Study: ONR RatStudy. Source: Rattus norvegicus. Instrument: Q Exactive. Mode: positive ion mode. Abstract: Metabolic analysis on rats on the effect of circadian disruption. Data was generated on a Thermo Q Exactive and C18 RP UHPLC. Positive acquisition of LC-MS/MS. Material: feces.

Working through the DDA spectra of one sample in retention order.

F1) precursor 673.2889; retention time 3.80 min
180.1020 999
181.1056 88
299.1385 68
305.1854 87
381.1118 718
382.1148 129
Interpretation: Unknown.

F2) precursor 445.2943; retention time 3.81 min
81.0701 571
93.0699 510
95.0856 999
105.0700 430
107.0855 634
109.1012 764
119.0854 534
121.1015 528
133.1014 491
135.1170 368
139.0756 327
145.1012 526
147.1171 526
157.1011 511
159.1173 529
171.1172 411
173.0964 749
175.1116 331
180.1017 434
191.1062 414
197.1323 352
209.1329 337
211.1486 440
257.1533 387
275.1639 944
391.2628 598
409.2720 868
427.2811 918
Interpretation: Ion formula C27H41O5+; adduct and structure open. Another ion of the same compound would help confirm this. (p = 0.92).
Assigned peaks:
81.0701: C6H9+
93.0699: C7H9+
95.0856: C7H11+
105.0700: C8H9+
107.0855: C8H11+
109.1012: C8H13+
119.0854: C9H11+
121.1015: C9H13+
133.1014: C10H13+
135.1170: C10H15+
139.0756: C8H11O2+
145.1012: C11H13+
147.1171: C11H15+
157.1011: C12H13+
159.1173: C12H15+
171.1172: C13H15+
173.0964: C12H13O+
175.1116: C12H15O+
191.1062: C12H15O2+
197.1323: C15H17+
209.1329: C16H17+
211.1486: C16H19+
257.1533: C17H21O2+
275.1639: C17H23O3+
391.2628: C27H35O2+ loss of 3 H2O
409.2720: C27H37O3+ loss of 2 H2O

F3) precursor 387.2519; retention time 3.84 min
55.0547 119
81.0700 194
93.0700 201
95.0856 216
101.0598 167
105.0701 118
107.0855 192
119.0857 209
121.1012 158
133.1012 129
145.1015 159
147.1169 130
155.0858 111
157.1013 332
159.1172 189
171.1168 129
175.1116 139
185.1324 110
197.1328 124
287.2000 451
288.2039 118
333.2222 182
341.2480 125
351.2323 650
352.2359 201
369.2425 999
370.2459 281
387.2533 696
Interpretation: Ion formula C24H35O4+; adduct and structure open. Likely class: Steroids and steroid derivatives. (p = 1.00).
Assigned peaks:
55.0547: C4H7+
81.0700: C6H9+
93.0700: C7H9+
95.0856: C7H11+
101.0598: C5H9O2+
105.0701: C8H9+
107.0855: C8H11+
119.0857: C9H11+
121.1012: C9H13+
133.1012: C10H13+
145.1015: C11H13+
147.1169: C11H15+
155.0858: C12H11+
157.1013: C12H13+
159.1172: C12H15+
171.1168: C13H15+
175.1116: C12H15O+
185.1324: C14H17+
197.1328: C15H17+
287.2000: C19H27O2+
333.2222: C24H29O+ loss of 3 H2O
341.2480: C23H33O2+ loss of CH2O2
351.2323: C24H31O2+ loss of 2 H2O
369.2425: C24H33O3+ loss of H2O
387.2533: C24H35O4+ (precursor)

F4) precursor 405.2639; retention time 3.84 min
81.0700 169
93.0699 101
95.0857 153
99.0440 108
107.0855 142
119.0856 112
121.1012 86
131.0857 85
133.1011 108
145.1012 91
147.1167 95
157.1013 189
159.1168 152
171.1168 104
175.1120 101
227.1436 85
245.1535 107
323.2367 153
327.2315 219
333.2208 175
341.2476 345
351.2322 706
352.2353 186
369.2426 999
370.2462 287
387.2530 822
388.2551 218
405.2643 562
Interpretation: Formula C24H36O5, ion [M+H]+. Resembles 3a-7,12-diketo-cholanic-acid (C(CC(=O)O)C(C)C1CCC2C3C(=O)CC4CC(O)CCC4(C)C3CC(=O)C12C) but not peak for peak; possibly an isomer. The isomer CC(CCC(=O)O)C1CCC2C3C(=O)C(=O)C4CC(O)CCC4(C)C3CCC12C fits about as well.
Assigned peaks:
93.0699: C7H9+
95.0857: C7H11+
107.0855: C8H11+
119.0856: C9H11+
121.1012: C9H13+
131.0857: C10H11+
133.1011: C10H13+
145.1012: C11H13+
147.1167: C11H15+
157.1013: C12H13+
159.1168: C12H15+
171.1168: C13H15+
227.1436: C16H19O+
323.2367: C23H31O+ loss of CH6O4
333.2208: C24H29O+ loss of H8O4
341.2476: C23H33O2+ loss of CH2O2 + H2O
351.2322: C24H31O2+ loss of 3 H2O
369.2426: C24H33O3+ loss of 2 H2O
387.2530: C24H35O4+ loss of H2O
405.2643: C24H37O5+ (precursor)

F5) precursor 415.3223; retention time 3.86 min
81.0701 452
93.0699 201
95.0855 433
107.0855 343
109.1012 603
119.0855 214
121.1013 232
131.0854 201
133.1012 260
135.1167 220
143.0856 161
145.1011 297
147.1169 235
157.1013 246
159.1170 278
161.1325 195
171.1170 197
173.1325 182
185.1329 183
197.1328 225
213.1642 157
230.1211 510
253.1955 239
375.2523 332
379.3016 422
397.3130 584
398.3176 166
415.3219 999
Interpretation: Ion formula C27H43O3+; adduct and structure open. (p = 1.00).
Assigned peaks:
81.0701: C6H9+
93.0699: C7H9+
95.0855: C7H11+
107.0855: C8H11+
109.1012: C8H13+
119.0855: C9H11+
121.1013: C9H13+
131.0854: C10H11+
133.1012: C10H13+
135.1167: C10H15+
143.0856: C11H11+
145.1011: C11H13+
147.1169: C11H15+
157.1013: C12H13+
159.1170: C12H15+
161.1325: C12H17+
171.1170: C13H15+
173.1325: C13H17+
185.1329: C14H17+
197.1328: C15H17+
213.1642: C16H21+
253.1955: C19H25+
379.3016: C27H39O+ loss of 2 H2O
397.3130: C27H41O2+ loss of H2O
415.3219: C27H43O3+ (precursor)

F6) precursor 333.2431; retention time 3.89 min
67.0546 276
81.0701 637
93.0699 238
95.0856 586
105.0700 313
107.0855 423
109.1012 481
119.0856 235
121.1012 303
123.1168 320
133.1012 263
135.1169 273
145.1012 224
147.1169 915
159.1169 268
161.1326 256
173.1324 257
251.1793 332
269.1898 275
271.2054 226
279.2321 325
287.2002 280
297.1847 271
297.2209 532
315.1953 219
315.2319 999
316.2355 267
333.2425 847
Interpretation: Ion formula C21H33O3+; adduct and structure open. (p = 1.00).
Assigned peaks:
67.0546: C5H7+
81.0701: C6H9+
93.0699: C7H9+
95.0856: C7H11+
105.0700: C8H9+
107.0855: C8H11+
109.1012: C8H13+
119.0856: C9H11+
121.1012: C9H13+
123.1168: C9H15+
133.1012: C10H13+
135.1169: C10H15+
145.1012: C11H13+
147.1169: C11H15+
159.1169: C12H15+
161.1326: C12H17+
173.1324: C13H17+
251.1793: C19H23+ loss of C2H10O3
269.1898: C19H25O+ loss of C2H8O2
271.2054: C19H27O+ loss of C2H6O2
279.2321: C18H31O2+ loss of C3H2O
287.2002: C19H27O2+ loss of C2H6O
297.2209: C21H29O+ loss of 2 H2O
315.2319: C21H31O2+ loss of H2O
333.2425: C21H33O3+ (precursor)

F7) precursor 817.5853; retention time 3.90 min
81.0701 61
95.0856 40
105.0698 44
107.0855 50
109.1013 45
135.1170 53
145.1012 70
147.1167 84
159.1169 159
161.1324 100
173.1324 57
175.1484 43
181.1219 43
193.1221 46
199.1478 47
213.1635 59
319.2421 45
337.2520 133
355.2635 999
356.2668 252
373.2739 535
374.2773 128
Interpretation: Ion formula C48H81O10+; adduct and structure open. (p = 1.00).
Assigned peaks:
81.0701: C6H9+
95.0856: C7H11+
105.0698: C8H9+
107.0855: C8H11+
109.1013: C8H13+
135.1170: C10H15+
145.1012: C11H13+
147.1167: C11H15+
159.1169: C12H15+
161.1324: C12H17+
173.1324: C13H17+
175.1484: C13H19+
181.1219: C11H17O2+
193.1221: C12H17O2+
199.1478: C15H19+
213.1635: C16H21+
319.2421: C24H31+
337.2520: C24H33O+
355.2635: C24H35O2+
373.2739: C24H37O3+
Chance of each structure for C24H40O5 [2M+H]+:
Muricholic acid, CC(CCC(=O)O)C1CCC2C3C(O)C(O)C4CC(O)CCC4(C)C3CCC12C, p=0.30
something else, p=0.70

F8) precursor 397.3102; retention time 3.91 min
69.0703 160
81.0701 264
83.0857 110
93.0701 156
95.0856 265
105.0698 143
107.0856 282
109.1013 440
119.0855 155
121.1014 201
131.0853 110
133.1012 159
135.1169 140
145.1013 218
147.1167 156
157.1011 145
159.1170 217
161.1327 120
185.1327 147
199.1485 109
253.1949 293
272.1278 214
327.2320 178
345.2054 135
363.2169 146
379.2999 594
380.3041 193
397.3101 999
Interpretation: Ion formula C27H41O2+; adduct and structure open. (p = 1.00).
Assigned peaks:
69.0703: C5H9+
81.0701: C6H9+
83.0857: C6H11+
93.0701: C7H9+
95.0856: C7H11+
105.0698: C8H9+
107.0856: C8H11+
109.1013: C8H13+
119.0855: C9H11+
121.1014: C9H13+
131.0853: C10H11+
133.1012: C10H13+
135.1169: C10H15+
145.1013: C11H13+
147.1167: C11H15+
157.1011: C12H13+
159.1170: C12H15+
161.1327: C12H17+
185.1327: C14H17+
199.1485: C15H19+
253.1949: C19H25+
327.2320: C22H31O2+ loss of C5H10
379.2999: C27H39O+ loss of H2O
397.3101: C27H41O2+ (precursor)
